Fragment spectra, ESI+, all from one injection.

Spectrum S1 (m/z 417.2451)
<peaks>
60.056 : 1
70.065 : 12 <C4H8N+>
72.081 : 1 <C4H10N+>
86.096 : 15 <C5H12N+>
92.079 : 1
100.080 : 1
101.071 : 1
112.087 : 3 <C5H10N3+>
113.071 : 1 <C5H9N2O+>
115.086 : 1 <C5H11N2O+>
116.071 : 2 <C5H10NO2+>
129.102 : 2 <C6H13N2O+>
156.113 : 3 <C7H14N3O+>
158.092 : 5 <C6H12N3O2+>
175.119 : 19 <C6H15N4O2+>
225.123 : 6
243.134 : 1
270.145 : 1 <C12H20N3O4+>
271.175 : 9 <C12H23N4O3+>
288.202 : 1 <C12H26N5O3+>
320.192 : 1
349.187 : 1
350.186 : 1
381.223 : 1
382.206 : 1
387.234 : 1
399.232 : 4
417.244 : 100 <precursor>
</peaks>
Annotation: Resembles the [M+H]+ spectrum of isoleucylarginine (CCC(C)C(N)C(=O)NC(CCCN=C(N)N)C(=O)O, m/z 288.2030); the precursor differs by +C5H7NO3. So [M+H]+ of C17H32N6O6. Treat the relationship as a lead only. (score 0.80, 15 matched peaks). tR 7.9 min.

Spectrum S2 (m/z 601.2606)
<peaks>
70.065 : 4 <C4H8N+>
84.044 : 7 <C4H6NO+>
101.071 : 19 <C4H9N2O+>
136.076 : 76 <C8H10NO+>
147.044 : 5 <C9H7O2+>
181.097 : 32 <C9H13N2O2+>
182.081 : 16 <C9H12NO3+>
240.097 : 7 <C10H14N3O4+>
247.107 : 13 <C13H15N2O3+>
264.134 : 4 <C13H18N3O3+>
275.102 : 14 <C14H15N2O4+>
292.129 : 100 <C14H18N3O4+>
293.112 : 46 <C14H17N2O5+>
310.139 : 31 <C14H20N3O5+>
403.159 : 5 <C19H23N4O6+>
420.187 : 17 <C19H26N5O6+>
421.170 : 5 <C19H25N4O7+>
</peaks>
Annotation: Ion C28H37N6O9+, likely [M+H]+ of C28H36N6O9; structure open. Likely class: Polypeptides. Estimated probability 0.99. tR 7.9 min.
Ranked candidates for C28H36N6O9 [M+H]+: NC(=O)CCC(NC(=O)C(N)Cc1ccc(O)cc1)C(=O)NC(CCC(N)=O)C(=O)NC(Cc1ccc(O)cc1)C(=O)O (in silico): 0.22 | other: 0.78

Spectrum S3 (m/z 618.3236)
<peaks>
70.065 : 28 <C4H8N+>
98.060 : 4 <C5H8NO+>
126.055 : 9 <C6H8NO2+>
127.086 : 15 <C6H11N2O+>
155.081 : 35 <C7H11N2O2+>
167.118 : 4 <C9H15N2O+>
173.093 : 12 <C7H13N2O3+>
195.113 : 11 <C10H15N2O2+>
252.134 : 28 <C12H18N3O3+>
270.144 : 46 <C12H20N3O4+>
349.187 : 34 <C17H25N4O4+>
367.196 : 46 <C17H27N4O5+>
446.241 : 5
464.250 : 100 <C22H34N5O6+>
618.325 : 22 <precursor>
</peaks>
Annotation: Ion C29H44N7O8+, likely [M+H]+ of C29H43N7O8; structure open. Likely class: Polypeptides. Estimated probability 0.95. tR 7.8 min.
Ranked candidates for C29H43N7O8 [M+H]+: NCC(=O)N1CCCC1C(=O)N1CCCC1C(=O)N1CCCC1C(=O)N1CCCC1C(=O)N1CCCC1C(=O)NCC(=O)O (in silico): 0.20 | other: 0.80

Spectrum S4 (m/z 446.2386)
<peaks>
70.065 : 12 <C4H8N+>
98.060 : 3 <C5H8NO+>
126.055 : 10 <C6H8NO2+>
155.081 : 6 <C7H11N2O2+>
167.118 : 4 <C9H15N2O+>
195.113 : 18 <C10H15N2O2+>
224.139 : 6 <C11H18N3O2+>
252.134 : 22 <C12H18N3O3+>
264.170 : 2 <C14H22N3O2+>
321.192 : 9 <C16H25N4O3+>
349.186 : 50 <C17H25N4O4+ (loss of C5H7NO)>
418.244 : 13 <C21H32N5O4+ (loss of CO)>
428.230 : 3 <C22H30N5O4+ (loss of H2O)>
446.239 : 100 <precursor>
</peaks>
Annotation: Ion C22H32N5O5+, likely [M+H]+ of C22H31N5O5; structure open. Likely class: Carboxylic acids and derivatives. Estimated probability 0.97. tR 7.9 min.
Ranked candidates for C22H31N5O5 [M+H]+: O=C1NCC(=O)N2CCCC2C(=O)N2CCCC2C(=O)N2CCCC2C(=O)N2CCCC12 (in silico): 0.20 | other: 0.80

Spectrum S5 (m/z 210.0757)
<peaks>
62.060 : 34 <C2H8NO+>
70.065 : 80 <C4H8N+>
71.069 : 6
105.081 : 4
127.087 : 6
129.052 : 5
147.044 : 8 <C9H7O2+ (loss of CH5NO2)>
149.023 : 68 <C8H5O3+ (loss of C2H7NO)>
155.081 : 26
174.055 : 100 <C10H8NO2+ (loss of 2 H2O)>
192.066 : 20 <C10H10NO3+ (loss of H2O)>
210.076 : 8 <precursor>
</peaks>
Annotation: Ion C10H12NO4+, likely [M+H]+ of C10H11NO4; structure open. Likely class: Benzene and substituted derivatives. Estimated probability 0.98. tR 7.9 min.
Ranked candidates for C10H11NO4 [M+H]+: 2-(2-aminoethoxycarbonyl)benzoic acid, NCCOC(=O)c1ccccc1C(=O)O: 0.21 | 2-(2-hydroxyethylcarbamoyl)benzoic acid, O=C(O)c1ccccc1C(=O)NCCO: 0.21 | other: 0.58

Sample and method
Organism: Homo sapiens
Method: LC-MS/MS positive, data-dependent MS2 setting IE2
Material: saliva
Title: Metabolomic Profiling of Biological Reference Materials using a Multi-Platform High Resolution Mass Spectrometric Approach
